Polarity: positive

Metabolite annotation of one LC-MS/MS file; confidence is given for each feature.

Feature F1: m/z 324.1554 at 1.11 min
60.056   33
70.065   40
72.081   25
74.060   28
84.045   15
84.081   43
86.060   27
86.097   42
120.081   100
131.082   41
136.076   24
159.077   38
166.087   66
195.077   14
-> Likely formula C15H21N3O5 ([M+H]+, ion C15H22N3O5+).
Chance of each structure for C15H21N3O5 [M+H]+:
Gly-Thr-Phe, CC(O)C(NC(=O)CN)C(=O)NC(Cc1ccccc1)C(=O)O 0.35
Thr-Gly-Phe, CC(O)C(N)C(=O)NCC(=O)NC(Cc1ccccc1)C(=O)O 0.08
none of these 0.57

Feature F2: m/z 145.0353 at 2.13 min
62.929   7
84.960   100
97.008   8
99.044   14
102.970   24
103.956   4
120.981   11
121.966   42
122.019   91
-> Unknown.

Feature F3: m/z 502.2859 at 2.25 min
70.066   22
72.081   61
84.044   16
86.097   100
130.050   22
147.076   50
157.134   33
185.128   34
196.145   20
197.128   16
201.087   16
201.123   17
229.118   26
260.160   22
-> Likely formula C22H39N5O8 ([M+H]+, ion C22H40N5O8+). Class: Carboxylic acids and derivatives.

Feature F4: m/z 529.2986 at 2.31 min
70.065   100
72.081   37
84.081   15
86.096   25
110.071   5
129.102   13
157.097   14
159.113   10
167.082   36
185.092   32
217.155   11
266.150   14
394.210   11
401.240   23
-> Likely formula C23H40N6O8 ([M+H]+, ion C23H41N6O8+).

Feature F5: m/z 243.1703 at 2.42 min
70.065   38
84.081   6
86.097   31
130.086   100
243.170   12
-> Likely formula C12H22N2O3 ([M+H]+, ion C12H23N2O3+). Class: Carboxylic acids and derivatives.

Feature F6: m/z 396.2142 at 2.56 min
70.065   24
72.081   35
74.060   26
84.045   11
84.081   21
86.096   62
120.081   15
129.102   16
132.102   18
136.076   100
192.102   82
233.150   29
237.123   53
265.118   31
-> Likely formula C19H29N3O6 ([M+H]+, ion C19H30N3O6+).

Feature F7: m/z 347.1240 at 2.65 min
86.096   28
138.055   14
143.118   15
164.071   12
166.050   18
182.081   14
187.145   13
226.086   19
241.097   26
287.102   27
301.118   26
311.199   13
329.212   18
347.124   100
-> Likely formula C17H18N2O6 ([M+H]+, ion C17H19N2O6+).

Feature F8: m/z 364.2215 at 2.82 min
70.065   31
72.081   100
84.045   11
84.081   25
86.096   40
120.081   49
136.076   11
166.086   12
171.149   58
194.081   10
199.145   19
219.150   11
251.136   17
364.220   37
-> Likely formula C19H29N3O4 ([M+H]+, ion C19H30N3O4+). Class: Polypeptides.
Chance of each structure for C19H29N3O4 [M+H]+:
Val-Val-Phe, CC(C)C(N)C(=O)NC(C(=O)NC(Cc1ccccc1)C(=O)O)C(C)C 0.18
none of these 0.82

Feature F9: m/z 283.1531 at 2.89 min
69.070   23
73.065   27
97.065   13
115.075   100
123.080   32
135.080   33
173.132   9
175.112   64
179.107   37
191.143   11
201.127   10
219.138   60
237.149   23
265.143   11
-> Composition C15H23O5+; not identified further.

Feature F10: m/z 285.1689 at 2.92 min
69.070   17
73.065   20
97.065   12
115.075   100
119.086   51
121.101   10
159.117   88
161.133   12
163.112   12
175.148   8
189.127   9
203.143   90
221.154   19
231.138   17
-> Composition C15H25O5+; not identified further.

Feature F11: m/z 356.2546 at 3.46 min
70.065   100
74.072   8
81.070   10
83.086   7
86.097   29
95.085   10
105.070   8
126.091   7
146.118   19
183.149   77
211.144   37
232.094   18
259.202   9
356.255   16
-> Likely formula C18H33N3O4 ([M+H]+, ion C18H34N3O4+).

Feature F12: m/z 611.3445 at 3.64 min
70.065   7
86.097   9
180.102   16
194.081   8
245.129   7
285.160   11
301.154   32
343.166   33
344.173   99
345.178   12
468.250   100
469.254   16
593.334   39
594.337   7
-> Likely formula C33H46N4O7 ([M+H]+, ion C33H47N4O7+). Class: Tetrapyrroles and derivatives.

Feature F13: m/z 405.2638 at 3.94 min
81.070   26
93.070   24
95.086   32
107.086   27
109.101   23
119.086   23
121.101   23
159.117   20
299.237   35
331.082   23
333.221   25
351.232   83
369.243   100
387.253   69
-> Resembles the [M+H]+ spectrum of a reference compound (CC(CCC(=O)O)C1CCC2C3C(=O)C(O)C4CC(O)CCC4(C)C3CCC12C, m/z 407.2792); the precursor differs by -H2. So [M+H]+ of C24H36O5. The formula is firmer than the structure.

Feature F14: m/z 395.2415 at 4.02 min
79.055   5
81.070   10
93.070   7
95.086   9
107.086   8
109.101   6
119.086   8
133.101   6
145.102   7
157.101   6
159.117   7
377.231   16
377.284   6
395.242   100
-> The ion is best explained as C22H35O6+.

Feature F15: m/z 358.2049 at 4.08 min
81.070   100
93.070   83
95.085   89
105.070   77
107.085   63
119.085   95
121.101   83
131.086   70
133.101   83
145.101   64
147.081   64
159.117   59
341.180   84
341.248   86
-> Formula only (level 4): ion C18H32NO4S+; adduct uncertain.

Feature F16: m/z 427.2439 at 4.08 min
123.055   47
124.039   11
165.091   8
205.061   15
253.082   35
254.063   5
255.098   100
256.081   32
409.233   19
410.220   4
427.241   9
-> Level 4: C21H34N2O7 | [M+H]+.

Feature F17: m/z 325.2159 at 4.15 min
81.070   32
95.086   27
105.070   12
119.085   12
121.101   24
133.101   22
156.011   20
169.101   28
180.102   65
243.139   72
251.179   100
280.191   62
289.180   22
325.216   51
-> Composition C22H29O2+; not identified further.

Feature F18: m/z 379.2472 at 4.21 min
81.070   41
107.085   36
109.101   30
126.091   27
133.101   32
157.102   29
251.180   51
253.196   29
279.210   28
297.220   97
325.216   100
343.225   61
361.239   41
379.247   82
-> Likely formula C22H34O5 ([M+H]+, ion C22H35O5+). Class: Steroids and steroid derivatives.

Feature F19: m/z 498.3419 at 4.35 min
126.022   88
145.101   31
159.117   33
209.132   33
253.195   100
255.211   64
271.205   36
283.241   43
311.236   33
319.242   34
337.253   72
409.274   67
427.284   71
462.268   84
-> Likely formula C27H44O7 ([M+NH4]+, ion C27H48NO7+). Class: Steroids and steroid derivatives.

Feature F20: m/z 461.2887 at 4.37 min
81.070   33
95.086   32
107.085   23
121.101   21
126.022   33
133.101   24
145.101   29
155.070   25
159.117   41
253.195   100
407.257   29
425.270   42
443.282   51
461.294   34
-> Formula only (level 4): ion C27H41O6+; adduct uncertain.

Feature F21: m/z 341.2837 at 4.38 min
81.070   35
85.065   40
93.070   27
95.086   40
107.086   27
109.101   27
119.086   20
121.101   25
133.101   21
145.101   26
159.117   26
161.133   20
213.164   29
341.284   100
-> Composition C24H37O+; not identified further. Class: Steroids and steroid derivatives.

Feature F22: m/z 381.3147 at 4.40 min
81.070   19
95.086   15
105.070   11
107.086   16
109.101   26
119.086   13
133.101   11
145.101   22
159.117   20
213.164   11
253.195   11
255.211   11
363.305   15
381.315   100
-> Level 3: related to the [M+H-H2O]+ ion of 24-oxocholesterol (LMST01010133), CC(C)C(=O)CCC(C)C1CCC2C3CC=C4CC(O)CCC4(C)C3CCC12C, with -H2 (-2.0157 Da). That gives C27H41O+. The link is tentative.

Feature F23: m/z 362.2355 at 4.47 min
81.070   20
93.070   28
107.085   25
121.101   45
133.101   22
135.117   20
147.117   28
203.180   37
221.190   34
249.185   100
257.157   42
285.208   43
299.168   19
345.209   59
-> Best ion formula, uncertain: C18H36NO4S+.

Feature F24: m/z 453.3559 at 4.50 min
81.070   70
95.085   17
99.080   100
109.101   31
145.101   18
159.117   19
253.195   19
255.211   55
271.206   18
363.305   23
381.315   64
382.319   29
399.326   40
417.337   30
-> Likely formula C27H48O5 ([M+H]+, ion C27H49O5+). Class: Steroids and steroid derivatives.

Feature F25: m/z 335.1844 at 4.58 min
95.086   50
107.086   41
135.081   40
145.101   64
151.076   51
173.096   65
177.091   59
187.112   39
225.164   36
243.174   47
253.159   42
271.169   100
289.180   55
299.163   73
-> Best ion formula, uncertain: C19H27O5+.

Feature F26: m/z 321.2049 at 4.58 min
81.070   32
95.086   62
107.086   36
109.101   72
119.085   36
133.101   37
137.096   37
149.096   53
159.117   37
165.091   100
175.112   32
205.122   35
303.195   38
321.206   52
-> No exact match. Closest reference: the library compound, CC1CCC2(CO)C(C(=O)O)=CCCC2C1(C)CCC(CO)CCO ([M+H-2H2O]+ 319.2268), shifted by +1.9793 (+O -CH2). That gives C19H29O4+. Treat the relationship as a lead only.

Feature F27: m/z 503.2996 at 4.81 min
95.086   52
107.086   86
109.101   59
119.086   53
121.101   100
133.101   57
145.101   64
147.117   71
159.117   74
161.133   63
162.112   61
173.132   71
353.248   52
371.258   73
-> Composition C29H43O7+; not identified further.

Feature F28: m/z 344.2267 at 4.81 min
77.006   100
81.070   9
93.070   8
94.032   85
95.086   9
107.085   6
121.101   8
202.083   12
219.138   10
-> Composition C18H34NO3S+; not identified further.

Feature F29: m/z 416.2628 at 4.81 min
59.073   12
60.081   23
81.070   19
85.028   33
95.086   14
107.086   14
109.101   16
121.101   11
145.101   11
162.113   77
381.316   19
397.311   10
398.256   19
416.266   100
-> Likely formula C21H37NO7 ([M+H]+, ion C21H38NO7+). Class: Fatty Acyls.

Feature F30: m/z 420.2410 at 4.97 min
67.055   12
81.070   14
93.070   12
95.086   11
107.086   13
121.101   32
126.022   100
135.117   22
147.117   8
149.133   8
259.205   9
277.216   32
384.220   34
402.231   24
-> Likely formula C20H37NO6S ([M+H]+, ion C20H38NO6S+).
